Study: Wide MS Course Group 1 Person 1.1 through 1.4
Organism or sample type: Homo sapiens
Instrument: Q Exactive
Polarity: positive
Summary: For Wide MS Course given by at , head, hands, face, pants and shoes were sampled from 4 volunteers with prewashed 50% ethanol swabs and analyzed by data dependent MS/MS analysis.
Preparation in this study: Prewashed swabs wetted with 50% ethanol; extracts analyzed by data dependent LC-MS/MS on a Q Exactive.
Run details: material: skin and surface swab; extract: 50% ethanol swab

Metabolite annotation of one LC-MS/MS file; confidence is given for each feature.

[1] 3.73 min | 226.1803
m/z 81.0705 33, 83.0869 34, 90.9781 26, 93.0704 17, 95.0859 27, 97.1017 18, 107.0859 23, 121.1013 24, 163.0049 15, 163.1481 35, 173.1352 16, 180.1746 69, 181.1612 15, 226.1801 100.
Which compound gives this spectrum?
Composition C13H24NO2+; not identified further. Confidence 1.00.
Ranked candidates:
- 0.09 13-amino-13-oxotridecanoic acid, NC(=O)CCCCCCCCCCCC(=O)O as [M+H-H2O]+ (in silico)
- 0.03 azacyclotetradecane-2,14-dione, O=C1CCCCCCCCCCCC(=O)N1 as [M+H]+
- 0.03 12-(methylamino)-12-oxododecanoic acid, CNC(=O)CCCCCCCCCCC(=O)O as [M+H-H2O]+
- 0.85 not listed

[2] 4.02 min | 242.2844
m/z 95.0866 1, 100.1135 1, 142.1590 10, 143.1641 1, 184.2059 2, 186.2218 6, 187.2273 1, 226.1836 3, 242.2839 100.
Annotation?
[M]+ of C16H36N: Tetrabutylammonium, CCCC[N+](CCCC)(CCCC)CCCC. Confidence 0.94.
Ranked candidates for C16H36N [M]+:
- 0.94 Tetrabutylammonium, CCCC[N+](CCCC)(CCCC)CCCC
- 0.06 not listed

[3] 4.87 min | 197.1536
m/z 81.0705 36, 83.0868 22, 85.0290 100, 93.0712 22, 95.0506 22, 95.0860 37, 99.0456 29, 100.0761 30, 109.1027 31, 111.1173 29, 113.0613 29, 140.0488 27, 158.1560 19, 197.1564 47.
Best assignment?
Composition C12H21O2+; not identified further. Confidence 0.99.

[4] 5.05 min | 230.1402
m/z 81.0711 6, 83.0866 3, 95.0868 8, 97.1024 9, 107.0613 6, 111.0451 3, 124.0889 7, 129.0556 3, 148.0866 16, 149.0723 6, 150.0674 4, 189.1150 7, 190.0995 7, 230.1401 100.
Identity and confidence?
Composition C12H16N5+; not identified further. Another ion of the same compound would help confirm this. Confidence 0.96.

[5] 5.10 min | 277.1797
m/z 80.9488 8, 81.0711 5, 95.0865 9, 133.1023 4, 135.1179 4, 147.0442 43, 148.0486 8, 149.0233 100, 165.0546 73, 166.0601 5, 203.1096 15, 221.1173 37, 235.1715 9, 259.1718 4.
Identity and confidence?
C17H25O3+; most likely C17H24O3 as [M+H]+. No structure assigned. Confidence 0.97.
Ranked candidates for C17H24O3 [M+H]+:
- 0.48 3,5-Di-tert-butyl-4-hydroxycinnamic acid, (E)-, CC(C)(C)c1cc(C=CC(=O)O)cc(C(C)(C)C)c1O
- 0.03 butyl 3-(4-butoxyphenyl)prop-2-enoate, CCCCOC(=O)C=Cc1ccc(OCCCC)cc1
- 0.49 not listed

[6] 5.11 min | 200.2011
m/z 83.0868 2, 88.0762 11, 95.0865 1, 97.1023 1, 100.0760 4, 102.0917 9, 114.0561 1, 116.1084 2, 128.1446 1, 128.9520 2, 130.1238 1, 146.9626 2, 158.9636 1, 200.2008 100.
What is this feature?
C12H26NO+; most likely C12H25NO as [M+H]+. No structure assigned. Confidence 0.98.
Ranked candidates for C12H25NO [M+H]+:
- 0.30 N,N-Dimethyldecanamide, CCCCCCCCCC(=O)N(C)C
- 0.10 Dodecanamide, CCCCCCCCCCCC(N)=O
- 0.60 not listed

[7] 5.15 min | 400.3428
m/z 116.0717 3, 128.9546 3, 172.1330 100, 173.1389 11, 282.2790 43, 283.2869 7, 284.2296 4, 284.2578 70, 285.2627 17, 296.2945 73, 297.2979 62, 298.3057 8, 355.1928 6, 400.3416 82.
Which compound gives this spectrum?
No annotation.

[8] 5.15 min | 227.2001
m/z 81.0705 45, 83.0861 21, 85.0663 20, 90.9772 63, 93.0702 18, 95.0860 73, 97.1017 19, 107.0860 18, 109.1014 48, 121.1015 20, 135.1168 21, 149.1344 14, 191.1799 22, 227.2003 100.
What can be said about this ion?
C14H27O2+; most likely C14H26O2 as [M+H]+. No structure assigned. Confidence 0.99.

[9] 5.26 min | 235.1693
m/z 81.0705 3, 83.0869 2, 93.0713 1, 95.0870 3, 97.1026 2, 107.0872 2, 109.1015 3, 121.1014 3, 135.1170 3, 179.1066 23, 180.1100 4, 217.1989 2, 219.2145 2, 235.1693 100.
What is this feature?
Composition C15H23O2+; not identified further. Confidence 0.99.

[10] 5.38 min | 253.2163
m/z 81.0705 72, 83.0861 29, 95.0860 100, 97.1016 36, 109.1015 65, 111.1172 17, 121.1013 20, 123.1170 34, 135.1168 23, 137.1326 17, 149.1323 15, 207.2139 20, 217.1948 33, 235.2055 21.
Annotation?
Composition C16H29O2+; not identified further. Confidence 1.00.

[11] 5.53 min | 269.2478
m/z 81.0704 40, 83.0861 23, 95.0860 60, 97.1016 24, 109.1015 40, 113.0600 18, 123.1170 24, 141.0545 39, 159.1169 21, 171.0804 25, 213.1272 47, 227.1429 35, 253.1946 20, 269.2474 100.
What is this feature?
Composition C17H33O2+; not identified further. Confidence 0.99.

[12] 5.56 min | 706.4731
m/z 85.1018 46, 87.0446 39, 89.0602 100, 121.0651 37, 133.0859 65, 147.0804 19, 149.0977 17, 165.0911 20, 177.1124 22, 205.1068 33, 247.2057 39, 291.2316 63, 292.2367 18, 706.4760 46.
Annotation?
C36H68NO12+; most likely C36H64O12 as [M+NH4]+. No structure assigned. Confidence 0.92.
Ranked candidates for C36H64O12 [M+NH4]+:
- 0.25 CCCCCCCCCc1ccc(OCCOCCOCCOCCOCCOCCOCCOCCOCCOCCC(=O)O)cc1
- 0.04 CCCCCCCCCc1ccc(OCCOCCOCCOCCOCCOCCOCCOCCOCCOCC(=O)OC)cc1
- 0.71 not listed

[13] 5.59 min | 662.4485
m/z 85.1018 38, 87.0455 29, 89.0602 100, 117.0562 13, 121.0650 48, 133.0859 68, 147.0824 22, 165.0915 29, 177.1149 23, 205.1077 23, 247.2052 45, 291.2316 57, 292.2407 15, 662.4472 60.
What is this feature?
Composition C34H64NO11+; not identified further. Confidence 0.99.

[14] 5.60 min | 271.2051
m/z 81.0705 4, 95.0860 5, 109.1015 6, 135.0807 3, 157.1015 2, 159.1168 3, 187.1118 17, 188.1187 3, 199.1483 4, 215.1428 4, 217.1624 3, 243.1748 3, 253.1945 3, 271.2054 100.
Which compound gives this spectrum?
Composition C19H27O+; not identified further. Confidence 1.00.

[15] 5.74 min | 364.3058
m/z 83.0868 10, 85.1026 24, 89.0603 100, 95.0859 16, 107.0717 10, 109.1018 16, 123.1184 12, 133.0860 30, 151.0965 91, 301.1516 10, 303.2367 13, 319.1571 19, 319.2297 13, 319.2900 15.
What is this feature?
Composition C19H42NO5+; not identified further. Another ion of the same compound would help confirm this. Confidence 0.90.

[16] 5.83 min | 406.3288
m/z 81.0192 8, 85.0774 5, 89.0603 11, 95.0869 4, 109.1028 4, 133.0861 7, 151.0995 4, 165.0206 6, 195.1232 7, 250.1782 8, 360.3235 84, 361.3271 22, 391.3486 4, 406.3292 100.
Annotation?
C23H45NNaO3+; most likely C23H45NO3 as [M+Na]+. No structure assigned. Another ion of the same compound would help confirm this. Confidence 0.92.

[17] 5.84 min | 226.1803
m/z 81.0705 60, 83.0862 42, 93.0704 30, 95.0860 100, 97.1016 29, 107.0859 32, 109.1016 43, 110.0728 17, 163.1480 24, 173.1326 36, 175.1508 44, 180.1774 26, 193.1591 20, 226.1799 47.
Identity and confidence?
Composition C13H24NO2+; not identified further. Confidence 0.95.

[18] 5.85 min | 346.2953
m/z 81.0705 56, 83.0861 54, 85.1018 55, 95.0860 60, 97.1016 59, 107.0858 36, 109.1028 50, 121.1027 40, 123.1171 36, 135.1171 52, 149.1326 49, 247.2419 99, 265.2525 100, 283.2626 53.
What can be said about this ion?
C19H40NO4+; most likely C19H36O4 as [M+NH4]+. No structure assigned. Confidence 0.97.

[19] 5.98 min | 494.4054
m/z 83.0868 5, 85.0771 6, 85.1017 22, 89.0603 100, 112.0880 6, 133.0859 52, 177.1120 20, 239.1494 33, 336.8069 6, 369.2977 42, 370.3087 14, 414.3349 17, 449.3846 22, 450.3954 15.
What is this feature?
C26H56NO7+; most likely C26H52O7 as [M+NH4]+. No structure assigned. Confidence 0.90.

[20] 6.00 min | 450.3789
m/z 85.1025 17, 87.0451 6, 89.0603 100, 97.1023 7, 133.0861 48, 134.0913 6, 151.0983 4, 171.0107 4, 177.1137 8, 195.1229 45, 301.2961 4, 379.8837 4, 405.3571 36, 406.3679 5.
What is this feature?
C24H52NO6+; most likely C24H48O6 as [M+NH4]+. No structure assigned. Confidence 0.94.

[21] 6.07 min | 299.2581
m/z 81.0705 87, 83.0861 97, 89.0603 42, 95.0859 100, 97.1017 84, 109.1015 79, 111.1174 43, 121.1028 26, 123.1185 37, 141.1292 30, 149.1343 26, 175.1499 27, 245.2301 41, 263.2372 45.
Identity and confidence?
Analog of FA 18:2; mass difference +18.0106, +H2O. That gives C18H35O3+. Probably water added: a hydrated form, or a less dehydrated ion of the same compound; the site is not known. Treat the relationship as a lead only.

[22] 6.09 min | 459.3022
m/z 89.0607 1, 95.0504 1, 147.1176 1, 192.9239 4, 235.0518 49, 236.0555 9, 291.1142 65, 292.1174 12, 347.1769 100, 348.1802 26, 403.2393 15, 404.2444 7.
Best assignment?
C28H44O3P+; most likely C28H43O3P as [M+H]+. No structure assigned. Class: Benzene and substituted derivatives. Confidence 0.91.
Ranked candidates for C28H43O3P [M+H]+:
- 0.49 bis(2,4-ditert-butylphenyl) hydrogen phosphite, CC(C)(C)c1ccc(OP(O)Oc2ccc(C(C)(C)C)cc2C(C)(C)C)c(C(C)(C)C)c1
- 0.03 bis(3,5-ditert-butylphenyl) hydrogen phosphite, CC(C)(C)c1cc(OP(O)Oc2cc(C(C)(C)C)cc(C(C)(C)C)c2)cc(C(C)(C)C)c1
- 0.03 bis(3,4-ditert-butylphenyl) hydrogen phosphite, CC(C)(C)c1ccc(OP(O)Oc2ccc(C(C)(C)C)c(C(C)(C)C)c2)cc1C(C)(C)C
- 0.45 not listed
